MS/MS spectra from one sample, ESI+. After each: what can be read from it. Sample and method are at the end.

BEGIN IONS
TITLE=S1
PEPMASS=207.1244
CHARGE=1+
83.0592 8
124.0892 22
148.0867 26 C8H10N3+ (C2H5NO lost)
165.1132 80 C8H13N4+ (C2H2O lost)
166.0957 21
166.1156 12
167.0993 4
207.1221 100 precursor
END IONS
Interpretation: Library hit: CC1CC=NN1C(=O)c1cccnc1; C10H11N3O; [M+NH4]+. The isomer Azolimine (Cn1c(O)cn(-c2ccccc2)c1=N) fits about as well. Eluted at 7.9 min.

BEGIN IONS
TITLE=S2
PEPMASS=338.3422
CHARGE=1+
83.0860 6 C6H11+
85.1008 3 C6H13+
93.0697 1 C7H9+
97.0617 2
97.0987 4
100.0757 3 C5H10NO+
111.1175 3 C8H15+
114.0899 2
121.1018 2 C9H13+
125.0963 2 C8H13O+
125.1329 3 C9H17+
128.1083 2
135.1172 2 C10H15+
139.1167 2
142.1245 3
149.1304 2
153.1629 2 C11H21+
156.1404 2
163.1506 2
177.1625 2
219.2115 1
240.2457 2
268.2660 2
303.3046 8 C22H39+ (H2O + NH3 lost)
313.8680 2
321.3144 22 C22H41O+ (NH3 lost)
322.3144 6
338.3411 100 precursor
END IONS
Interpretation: C22H44NO+; most likely C22H43NO as [M+H]+. No structure assigned. Eluted at 8.3 min.

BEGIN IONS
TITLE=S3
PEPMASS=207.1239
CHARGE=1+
83.0601 19 C4H7N2+
124.0866 15 C6H10N3+ (C4H5NO lost)
125.0705 4 C6H9N2O+ (C4H6N2 lost)
142.1105 2
144.9958 2
148.0871 28 C8H10N3+ (C2H5NO lost)
149.0926 3
149.1544 2
151.0743 3
165.1138 79 C8H13N4+ (C2H2O lost)
166.0975 21 C8H12N3O+ (C2H3N lost)
167.1028 5
207.1241 100 precursor
END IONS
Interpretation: C10H15N4O+; most likely C10H14N4O as [M+H]+. No structure assigned. Eluted at 8.5 min.

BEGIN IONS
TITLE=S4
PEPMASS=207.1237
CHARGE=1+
83.0615 3
105.0340 2 C7H5O+
124.0879 16
125.0687 4
148.0867 22 C8H10N3+ (C2H5NO lost)
149.0894 3
150.0649 2
165.0641 2
165.1127 48 C8H13N4+ (C2H2O lost)
166.0924 9
169.0342 2
207.1238 100 precursor
END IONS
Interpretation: C10H15N4O+; most likely C10H14N4O as [M+H]+. No structure assigned. Eluted at 8.6 min.

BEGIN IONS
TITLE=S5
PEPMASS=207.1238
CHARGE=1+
83.0611 13 C4H7N2+
99.0795 3
101.0568 4
109.0646 4
115.0275 4
124.0835 11
125.0852 3
148.0870 59 C8H10N3+ (C2H5NO lost)
149.0695 3
149.0906 17
150.0664 3
165.1129 94 C8H13N4+ (C2H2O lost)
166.0966 26 C8H12N3O+ (C2H3N lost)
191.1055 3
207.1252 100 precursor
END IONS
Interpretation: C10H15N4O+; most likely C10H14N4O as [M+H]+. No structure assigned. Eluted at 8.7 min.

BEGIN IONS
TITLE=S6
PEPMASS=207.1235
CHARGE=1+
83.0603 6 C4H7N2+
84.0439 2
84.0609 1
113.0933 2
124.0864 6 C6H10N3+ (C4H5NO lost)
125.0684 1
127.8306 1
148.0868 22 C8H10N3+ (C2H5NO lost)
148.9768 1
149.0851 3
149.9648 1
150.0633 2
164.1170 1
165.0759 2
165.1138 61 C8H13N4+ (C2H2O lost)
165.9282 1
166.0976 18 C8H12N3O+ (C2H3N lost)
167.1040 5
207.1243 100 precursor
END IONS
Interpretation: Ion formula C10H15N4O+; adduct and structure open. Eluted at 9.6 min.

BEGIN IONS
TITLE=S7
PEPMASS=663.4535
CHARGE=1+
87.0438 11
115.9599 5
200.1206 6
250.9093 5
251.0524 6
287.1767 7
307.1093 6
327.0775 22 C18H16O4P+
328.0822 5
383.1401 39 C22H24O4P+
384.1418 23
439.2014 54 C26H32O4P+
440.2100 14 C26H33O4P+•
471.2462 5
495.2641 69 C30H40O4P+
496.2714 25 C30H41O4P+•
497.2670 5
551.2574 5
551.3258 70 C34H48O4P+
552.3268 24
553.3376 6
565.0286 4
582.8854 5
607.3907 47 C38H56O4P+ (C4H8 lost)
608.3914 17
609.3790 5
661.4500 4
663.4551 100 precursor
END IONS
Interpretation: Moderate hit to Tris(2,4-di-tert-butylphenyl)phosphate, CC(C)(C)c1ccc(OP(=O)(Oc2ccc(C(C)(C)C)cc2C(C)(C)C)Oc2ccc(C(C)(C)C)cc2C(C)(C)C)c(C(C)(C)C)c1; C42H63O4P as [M+H]+. The formula is firmer than the structure. Eluted at 10.3 min.

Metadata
MS platform: maXis
Run type: blank
Project: Danone fermentation study
Repository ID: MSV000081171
